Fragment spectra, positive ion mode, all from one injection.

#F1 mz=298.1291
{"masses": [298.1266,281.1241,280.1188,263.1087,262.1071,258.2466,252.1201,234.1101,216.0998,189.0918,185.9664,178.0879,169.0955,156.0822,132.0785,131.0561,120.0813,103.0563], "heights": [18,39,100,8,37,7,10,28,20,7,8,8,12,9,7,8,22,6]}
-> Ion C14H20NO6+, likely [M+H]+ of C14H19NO6; structure open. (p = 0.92). RT 0.8 min.
Peak assignments: m/z 298.1266 C14H20NO6+ precursor | m/z 280.1188 C14H18NO5+ (H2O lost) | m/z 262.1071 C14H16NO4+ (2 H2O lost) | m/z 189.0918 C12H13O2+ | m/z 120.0813 C8H10N+
Structure candidates for C14H19NO6 [M+H]+, most likely first: O=C(O)C(Cc1ccccc1)NCC(=O)C(O)C(O)CO, p=0.20 | O=C(O)C(Cc1ccccc1)NCC1(O)OCC(O)C1O, p=0.09 | none of these, p=0.71

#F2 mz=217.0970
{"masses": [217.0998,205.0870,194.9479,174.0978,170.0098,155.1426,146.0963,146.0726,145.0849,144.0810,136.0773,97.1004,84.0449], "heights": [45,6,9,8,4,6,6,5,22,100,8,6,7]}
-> Ion C12H13N2O2+, likely [M+H]+ of C12H12N2O2; structure open. (p = 0.93). RT 2.0 min.
Peak assignments: m/z 146.0963 C10H12N+ (C2HNO2 lost) | m/z 144.0810 C10H10N+ (C2H3NO2 lost) | m/z 84.0449 C4H6NO+

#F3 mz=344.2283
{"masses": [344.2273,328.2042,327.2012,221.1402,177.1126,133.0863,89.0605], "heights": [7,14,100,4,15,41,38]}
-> Best structure, with high confidence: heptaethylene glycol, OCCOCCOCCOCCOCCOCCOCCO (C14H30O8, [M+NH4]+). (p = 0.97). RT 2.3 min.
Peak assignments: m/z 344.2273 C14H34NO8+ precursor | m/z 327.2012 C14H31O8+ (NH3 lost) | m/z 177.1126 C8H17O4+ (piece *CCOCCOCCOCCO) | m/z 89.0605 C4H9O2+ (piece *CCOCCO)
Structure candidates for C14H30O8 [M+NH4]+, most likely first: heptaethylene glycol, OCCOCCOCCOCCOCCOCCOCCO, p=0.97 | none of these, p=0.03

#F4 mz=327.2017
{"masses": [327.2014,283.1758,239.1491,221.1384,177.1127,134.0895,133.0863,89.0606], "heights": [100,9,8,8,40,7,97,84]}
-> Best structure, with high confidence: heptaethylene glycol, OCCOCCOCCOCCOCCOCCOCCO (C14H30O8, [M+H]+). (p = 0.96). RT 2.4 min.
Peak assignments: m/z 327.2014 C14H31O8+ precursor | m/z 283.1758 C12H27O7+ (C2H4O lost) | m/z 239.1491 C10H23O6+ (piece *OCCOCCOCCOCCOCCO) | m/z 221.1384 C10H21O5+ (piece *CCOCCOCCOCCOCCO) | m/z 177.1127 C8H17O4+ (piece *CCOCCOCCOCCO)
Structure candidates for C14H30O8 [M+H]+, most likely first: heptaethylene glycol, OCCOCCOCCOCCOCCOCCOCCO, p=0.96 | none of these, p=0.04

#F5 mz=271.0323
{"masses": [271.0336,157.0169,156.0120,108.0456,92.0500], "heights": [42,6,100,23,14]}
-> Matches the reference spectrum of sulfamethizole. Formula C9H10N4O2S2, ion [M+H]+, structure Cc1nnc(NS(=O)(=O)c2ccc(N)cc2)s1. RT 2.5 min.
Peak assignments: m/z 271.0336 C9H11N4O2S2+ precursor | m/z 156.0120 C6H6NO2S+ (piece *S(=O)(=O)c1ccc(N)cc1) | m/z 92.0500 C6H6N+ (piece *c1ccc(N)cc1)

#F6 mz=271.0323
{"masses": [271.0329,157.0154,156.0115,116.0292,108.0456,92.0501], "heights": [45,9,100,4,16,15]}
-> C9H10N4O2S2, seen as [M+H]+. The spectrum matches sulfamethizole, s1c(C)nnc1NS(=O)(=O)c1ccc(N)cc1 (MSI level 2). RT 2.5 min.
Peak assignments: m/z 271.0329 C9H11N4O2S2+ precursor | m/z 156.0115 C6H6NO2S+ (piece *S(=O)(=O)c1ccc(N)cc1) | m/z 92.0501 C6H6N+ (piece *c1ccc(N)cc1)

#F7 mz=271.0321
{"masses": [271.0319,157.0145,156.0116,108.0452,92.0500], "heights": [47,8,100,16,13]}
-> sulfamethizole, C9H10N4O2S2, [M+H]+, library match (level 2). SMILES c1(C)nnc(NS(=O)(=O)c2ccc(N)cc2)s1. RT 2.5 min.
Peak assignments: m/z 271.0319 C9H11N4O2S2+ precursor | m/z 156.0116 C6H6NO2S+ (piece *S(=O)(=O)c1ccc(N)cc1) | m/z 108.0452 C6H6NO+ | m/z 92.0500 C6H6N+ (piece *c1ccc(N)cc1)

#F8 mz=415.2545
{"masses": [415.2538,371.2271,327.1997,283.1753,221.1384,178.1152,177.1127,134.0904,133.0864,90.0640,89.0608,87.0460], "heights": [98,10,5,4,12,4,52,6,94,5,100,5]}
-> Putatively Nonaethylene glycol (C18H38O10, [M+H]+): OCCOCCOCCOCCOCCOCCOCCOCCOCCO. RT 2.6 min.
Peak assignments: m/z 415.2538 C18H39O10+ precursor | m/z 371.2271 C16H35O9+ (C2H4O lost) | m/z 327.1997 C14H31O8+ (piece *OCCOCCOCCOCCOCCOCCOCCO) | m/z 283.1753 C12H27O7+ (piece *OCCOCCOCCOCCOCCOCCO) | m/z 221.1384 C10H21O5+ (piece *CCOCCOCCOCCOCCO) | m/z 177.1127 C8H17O4+ (piece *CCOCCOCCOCCO)

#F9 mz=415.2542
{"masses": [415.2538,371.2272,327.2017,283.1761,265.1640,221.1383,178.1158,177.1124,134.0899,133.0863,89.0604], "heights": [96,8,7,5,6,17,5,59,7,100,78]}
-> C18H38O10, seen as [M+H]+. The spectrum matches Nonaethylene glycol, OCCOCCOCCOCCOCCOCCOCCOCCOCCO (MSI level 2). RT 2.6 min.
Peak assignments: m/z 415.2538 C18H39O10+ precursor | m/z 371.2272 C16H35O9+ (C2H4O lost) | m/z 327.2017 C14H31O8+ (piece *OCCOCCOCCOCCOCCOCCOCCO) | m/z 283.1761 C12H27O7+ (piece *OCCOCCOCCOCCOCCOCCO) | m/z 265.1640 C12H25O6+ (piece *CCOCCOCCOCCOCCOCCO) | m/z 221.1383 C10H21O5+ (piece *CCOCCOCCOCCOCCO) | m/z 177.1124 C8H17O4+ (piece *CCOCCOCCOCCO) | m/z 89.0604 C4H9O2+ (piece *CCOCCO)

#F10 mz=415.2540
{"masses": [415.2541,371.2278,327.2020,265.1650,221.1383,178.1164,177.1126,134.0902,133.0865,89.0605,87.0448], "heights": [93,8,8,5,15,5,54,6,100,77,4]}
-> [M+H]+ of Nonaethylene glycol (C18H38O10); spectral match. OCCOCCOCCOCCOCCOCCOCCOCCOCCO. RT 2.6 min.
Peak assignments: m/z 415.2541 C18H39O10+ precursor | m/z 371.2278 C16H35O9+ (C2H4O lost) | m/z 327.2020 C14H31O8+ (piece *OCCOCCOCCOCCOCCOCCOCCO) | m/z 265.1650 C12H25O6+ (piece *CCOCCOCCOCCOCCOCCO) | m/z 221.1383 C10H21O5+ (piece *CCOCCOCCOCCOCCO) | m/z 177.1126 C8H17O4+ (piece *CCOCCOCCOCCO) | m/z 89.0605 C4H9O2+ (piece *CCOCCO) | m/z 87.0448 C4H7O2+

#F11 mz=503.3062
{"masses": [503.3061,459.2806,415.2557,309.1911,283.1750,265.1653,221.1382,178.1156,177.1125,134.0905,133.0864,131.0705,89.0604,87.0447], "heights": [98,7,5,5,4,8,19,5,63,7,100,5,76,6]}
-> Putatively undecaethylene glycol (C22H46O12, [M+H]+): C(COCCOCCOCCOCCOCCOCCOCCOCCOCCO)OCCO Isomers are not excluded. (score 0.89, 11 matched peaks). RT 2.8 min.
Peak assignments: m/z 503.3061 C22H47O12+ precursor | m/z 459.2806 C20H43O11+ (C2H4O lost) | m/z 283.1750 C12H27O7+ (piece *OCCOCCOCCOCCOCCOCCO) | m/z 265.1653 C12H25O6+ (piece *CCOCCOCCOCCOCCOCCO) | m/z 221.1382 C10H21O5+ (piece *CCOCCOCCOCCOCCO) | m/z 177.1125 C8H17O4+ (piece *CCOCCOCCOCCO) | m/z 131.0705 C6H11O3+ | m/z 89.0604 C4H9O2+ (piece *CCOCCO) | m/z 87.0447 C4H7O2+

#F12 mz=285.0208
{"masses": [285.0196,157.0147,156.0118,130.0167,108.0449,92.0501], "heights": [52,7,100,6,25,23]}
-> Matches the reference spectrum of Sulfachloropyridazine. Formula C10H9ClN4O2S, ion [M+H]+, structure Nc1ccc(S(=O)(=O)Nc2ccc(Cl)nn2)cc1. Ambiguous: Sulfaclozine (Nc1ccc(S(=O)(=O)Nc2cncc(Cl)n2)cc1) fits too. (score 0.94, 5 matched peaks). RT 2.8 min.
Peak assignments: m/z 285.0196 C10H10ClN4O2S+ precursor | m/z 156.0118 C6H6NO2S+ | m/z 130.0167 C4H5ClN3+ | m/z 108.0449 C6H6NO+ | m/z 92.0501 C6H6N+

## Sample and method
Source: Homo sapiens
Acquired on: maXis
Study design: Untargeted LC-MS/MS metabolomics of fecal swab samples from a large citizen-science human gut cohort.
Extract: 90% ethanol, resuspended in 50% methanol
Material: feces
Clinical group: unhealthy (not otherwise specified)
Study: AmericanGut3K dataset
MassIVE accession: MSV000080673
